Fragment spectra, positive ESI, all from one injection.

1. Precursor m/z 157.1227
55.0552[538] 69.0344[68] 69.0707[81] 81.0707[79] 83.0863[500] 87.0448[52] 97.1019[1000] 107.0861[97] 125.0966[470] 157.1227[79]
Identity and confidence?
Composition C9H17O2+; not identified further. Confidence 1.00. tR 11.5 min.
Annotated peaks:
  55.0552 C4H7+
  69.0344 C4H5O+ (C5H12O lost)
  69.0707 C5H9+ (C4H8O2 lost)
  81.0707 C6H9+ (C3H8O2 lost)
  83.0863 C6H11+ (C3H6O2 lost)
  87.0448 C4H7O2+ (C5H10 lost)
  97.1019 C7H13+ (C2H4O2 lost)
  107.0861 C8H11+ (CH6O2 lost)
  125.0966 C8H13O+ (CH4O lost)
  157.1227 C9H17O2+ (precursor)

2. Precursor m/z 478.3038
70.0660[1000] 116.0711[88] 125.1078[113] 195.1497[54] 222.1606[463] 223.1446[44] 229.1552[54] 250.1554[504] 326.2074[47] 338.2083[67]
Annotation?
C24H40N5O5+; most likely C24H39N5O5 as [M+H]+. No structure assigned. Class: Polypeptides. Confidence 0.90. tR 11.5 min.
Annotated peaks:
  70.0660 C4H8N+
  116.0711 C5H10NO2+
  125.1078 C7H13N2+
  195.1497 C11H19N2O+
  222.1606 C12H20N3O+
  223.1446 C12H19N2O2+
  229.1552 C11H21N2O3+
  250.1554 C13H20N3O2+
  338.2083 C17H28N3O4+

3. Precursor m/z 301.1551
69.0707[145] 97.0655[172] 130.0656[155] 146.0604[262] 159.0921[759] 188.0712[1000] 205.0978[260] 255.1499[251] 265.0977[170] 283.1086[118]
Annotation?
C17H21N2O3+; most likely C17H20N2O3 as [M+H]+. No structure assigned. Class: Carboxylic acids and derivatives. Confidence 0.96. tR 11.6 min.
Annotated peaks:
  69.0707 C5H9+
  97.0655 C6H9O+
  130.0656 C9H8N+
  146.0604 C9H8NO+
  159.0921 C10H11N2+
  188.0712 C11H10NO2+
  205.0978 C11H13N2O2+ (C6H8O lost)
  255.1499 C16H19N2O+ (CH2O2 lost)

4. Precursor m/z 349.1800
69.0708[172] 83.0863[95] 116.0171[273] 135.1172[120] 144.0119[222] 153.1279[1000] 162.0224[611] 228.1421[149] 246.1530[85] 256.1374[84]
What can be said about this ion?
C15H29N2O5S+; most likely C15H28N2O5S as [M+H]+. No structure assigned. Class: Carboxylic acids and derivatives. Confidence 0.76. tR 11.7 min.
Annotated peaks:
  69.0708 C5H9+
  83.0863 C6H11+
  116.0171 C4H6NOS+
  135.1172 C10H15+
  144.0119 C5H6NO2S+
  153.1279 C10H17O+
  162.0224 C5H8NO3S+
  228.1421 C12H22NOS+
  246.1530 C12H24NO2S+
  256.1374 C13H22NO2S+ (C2H7NO3 lost)

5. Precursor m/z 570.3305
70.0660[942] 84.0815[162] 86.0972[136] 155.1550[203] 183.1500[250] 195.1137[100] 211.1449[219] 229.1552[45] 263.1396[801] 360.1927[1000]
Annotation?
C30H44N5O6+; most likely C30H43N5O6 as [M+H]+. No structure assigned. Class: Polypeptides. Confidence 0.98. tR 11.8 min.
Annotated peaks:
  70.0660 C4H8N+
  84.0815 C5H10N+
  86.0972 C5H12N+
  155.1550 C9H19N2+
  183.1500 C10H19N2O+
  195.1137 C10H15N2O2+
  211.1449 C11H19N2O2+
  229.1552 C11H21N2O3+
  263.1396 C14H19N2O3+
  360.1927 C19H26N3O4+
Possible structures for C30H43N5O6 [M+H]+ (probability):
  CC(C)CC(N)C(=O)N1CCCC1C(=O)N1CCCC1C(=O)N1CCCC1C(=O)NC(Cc1ccccc1)C(=O)O 0.24
  CCC(C)C(NC(=O)C1CCCN1)C(=O)N1CCCC1C(=O)N1CCCC1C(=O)NC(Cc1ccccc1)C(=O)O (in silico) 0.05
  CCC(C)C(N)C(=O)N1CCCC1C(=O)N1CCCC1C(=O)N1CCCC1C(=O)NC(Cc1ccccc1)C(=O)O (in silico) 0.03
  not listed 0.68

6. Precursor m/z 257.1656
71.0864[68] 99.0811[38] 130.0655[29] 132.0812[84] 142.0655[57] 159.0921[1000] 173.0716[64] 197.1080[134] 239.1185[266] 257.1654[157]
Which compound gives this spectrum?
The ion is best explained as C16H21N2O+. tR 11.8 min.
Annotated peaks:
  71.0864 C5H11+
  132.0812 C9H10N+
  142.0655 C10H8N+
  159.0921 C10H11N2+ (C6H10O lost)
  173.0716 C10H9N2O+ (C6H12 lost)
  197.1080 C13H13N2+ (C3H8O lost)
  257.1654 C16H21N2O+ (precursor)

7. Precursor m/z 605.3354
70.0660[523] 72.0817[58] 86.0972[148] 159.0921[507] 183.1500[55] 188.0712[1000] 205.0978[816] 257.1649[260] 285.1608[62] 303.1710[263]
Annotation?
Composition C34H45N4O6+; not identified further. Class: Carboxylic acids and derivatives. Confidence 0.99. tR 11.9 min.
Annotated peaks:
  70.0660 C4H8N+
  72.0817 C4H10N+
  86.0972 C5H12N+
  159.0921 C10H11N2+
  183.1500 C10H19N2O+
  188.0712 C11H10NO2+
  205.0978 C11H13N2O2+
  257.1649 C16H21N2O+
  285.1608 C17H21N2O2+
  303.1710 C17H23N2O3+
Possible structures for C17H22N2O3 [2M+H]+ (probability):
  2-(hexanoylamino)-3-(1H-indol-3-yl)propanoic acid, CCCCCC(=O)NC(Cc1c[nH]c2ccccc12)C(=O)O (in silico) 0.07
  3-(1H-indol-3-yl)-2-(4-methylpentanoylamino)propanoic acid, CC(C)CCC(=O)NC(Cc1c[nH]c2ccccc12)C(=O)O (in silico) 0.05
  3-(1H-indol-3-yl)-2-(3-methylpentanoylamino)propanoic acid, CCC(C)CC(=O)NC(Cc1c[nH]c2ccccc12)C(=O)O 0.04
  not listed 0.84

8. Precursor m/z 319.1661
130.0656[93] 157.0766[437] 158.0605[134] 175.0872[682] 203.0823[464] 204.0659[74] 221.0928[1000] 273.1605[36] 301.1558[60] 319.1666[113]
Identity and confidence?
C17H23N2O4+; most likely C17H22N2O4 as [M+H]+. No structure assigned. Confidence 0.91. tR 11.9 min.
Annotated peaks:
  130.0656 C9H8N+
  157.0766 C10H9N2+
  158.0605 C10H8NO+
  175.0872 C10H11N2O+
  203.0823 C11H11N2O2+
  204.0659 C11H10NO3+
  221.0928 C11H13N2O3+ (C6H10O lost)
  301.1558 C17H21N2O3+ (H2O lost)
  319.1666 C17H23N2O4+ (precursor)

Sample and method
Organism: Pseudomonas plecoglossicida
Mass spectrometer: Q Exactive
Preparation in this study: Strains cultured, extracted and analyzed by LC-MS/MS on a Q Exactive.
Strain: YNA158
Project: Tiny Earth JGI strains Batch 1
MassIVE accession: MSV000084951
